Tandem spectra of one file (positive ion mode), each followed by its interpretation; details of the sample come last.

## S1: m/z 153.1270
57.0708 (999, C4H9+ (C6H8O lost)), 71.0864 (437, C5H11+ (C5H6O lost)), 131.9741 (335), 113.9638 (273), 85.1018 (156, C6H13+ (C4H4O lost)), 95.0860 (141, C7H11+ (C3H6O lost)), 81.0704 (136, C6H9+ (C4H8O lost)), 72.9380 (113), 51.9409 (89), 108.9585 (82), 67.0549 (76, C5H7+ (C5H10O lost)), 90.9482 (71), 119.9507 (60), 124.0181 (45), 146.1473 (42), 85.0658 (39)
Call: Ion formula C10H17O+; adduct and structure open. Retention 36.6 min.

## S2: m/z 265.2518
265.2520 (999, C18H33O+ precursor), 69.0706 (827, C5H9+ (C13H24O lost)), 95.0860 (629, C7H11+ (C11H22O lost)), 247.2416 (601), 83.0861 (594, C6H11+ (C12H22O lost)), 81.0705 (544, C6H9+ (C12H24O lost)), 97.1015 (493, C7H13+ (C11H20O lost)), 55.0552 (416, C4H7+), 135.1166 (370, C10H15+ (C8H18O lost)), 121.1013 (353, C9H13+ (C9H20O lost)), 109.1014 (351, C8H13+ (C10H20O lost)), 67.0550 (316, C5H7+ (C13H26O lost)), 93.0704 (260, C7H9+ (C11H24O lost)), 149.1323 (244, C11H17+ (C7H16O lost)), 57.0708 (242, C4H9+), 107.0857 (238, C8H11+ (C10H22O lost)), 111.1171 (206, C8H15+ (C10H18O lost)), 123.1169 (191, C9H15+ (C9H18O lost)), 163.1477 (158, C12H19+ (C6H14O lost)), 71.0863 (143, C5H11+ (C13H22O lost)), 79.0547 (124, C6H7+ (C12H26O lost)), 97.0652 (120, C6H9O+ (C12H24 lost)), 177.1631 (89), 191.1794 (87, C14H23+ (C4H10O lost)), 85.1018 (80, C6H13+ (C12H20O lost)), 111.0805 (72, C7H11O+ (C11H22 lost)), 151.1481 (60, C11H19+ (C7H14O lost)), 137.1320 (57, C10H17+ (C8H16O lost)), 99.0805 (52, C6H11O+ (C12H22 lost)), 85.0650 (51, C5H9O+ (C13H24 lost)), 165.1631 (51), 57.0343 (50, C3H5O+), 125.1322 (45, C9H17+ (C9H16O lost)), 139.1114 (42, C9H15O+ (C9H18 lost)), 125.0959 (35, C8H13O+ (C10H20 lost)), 71.0497 (34, C4H7O+ (C14H26 lost))
Call: Likely formula C18H34O2 ([M+H-H2O]+, ion C18H33O+). Likely class: Fatty Acyls. Retention 36.6 min.

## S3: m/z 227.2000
69.0707 (999, C5H9+ (C9H18O2 lost)), 191.1793 (684, C14H23+ (2 H2O lost)), 83.0862 (598, C6H11+ (C8H16O2 lost)), 135.1165 (523), 57.0707 (518, C4H9+ (C10H18O2 lost)), 97.1016 (459, C7H13+ (C7H14O2 lost)), 95.0859 (425, C7H11+ (C7H16O2 lost)), 71.0863 (417, C5H11+ (C9H16O2 lost)), 209.1899 (405, C14H25O+ (H2O lost)), 55.0551 (381, C4H7+ (C10H20O2 lost)), 81.0705 (372, C6H9+ (C8H18O2 lost)), 121.1011 (367, C9H13+ (C5H14O2 lost)), 93.0704 (297, C7H9+ (C7H18O2 lost)), 121.0651 (276), 107.0857 (268, C8H11+ (C6H16O2 lost)), 109.1014 (263, C8H13+ (C6H14O2 lost)), 97.0652 (242, C6H9O+ (C8H18O lost)), 139.1117 (227, C9H15O+ (C5H12O lost)), 111.1169 (208, C8H15+ (C6H12O2 lost)), 111.0807 (204, C7H11O+ (C7H16O lost)), 149.1324 (198, C11H17+ (C3H10O2 lost)), 153.1272 (173, C10H17O+ (C4H10O lost)), 79.0549 (170, C6H7+ (C8H20O2 lost)), 125.0959 (168, C8H13O+ (C6H14O lost)), 67.0549 (159, C5H7+ (C9H20O2 lost)), 85.1016 (135, C6H13+ (C8H14O2 lost)), 92.0111 (111), 123.1168 (110, C9H15+ (C5H12O2 lost)), 227.2003 (103, C14H27O2+ precursor), 85.0655 (75, C5H9O+ (C9H18O lost)), 99.0805 (71, C6H11O+ (C8H16O lost)), 83.0497 (69, C5H7O+ (C9H20O lost)), 129.0913 (67, C7H13O2+ (C7H14 lost)), 115.0751 (66, C6H11O2+ (C8H16 lost)), 113.0967 (65, C7H13O+ (C7H14O lost)), 71.0497 (62, C4H7O+ (C10H20O lost))
Call: Ion formula C14H27O2+; adduct and structure open. Retention 36.7 min.

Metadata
Acquired on: Q Exactive
Method: iterative inclusion list acquisition
Material: sewage sludge
Data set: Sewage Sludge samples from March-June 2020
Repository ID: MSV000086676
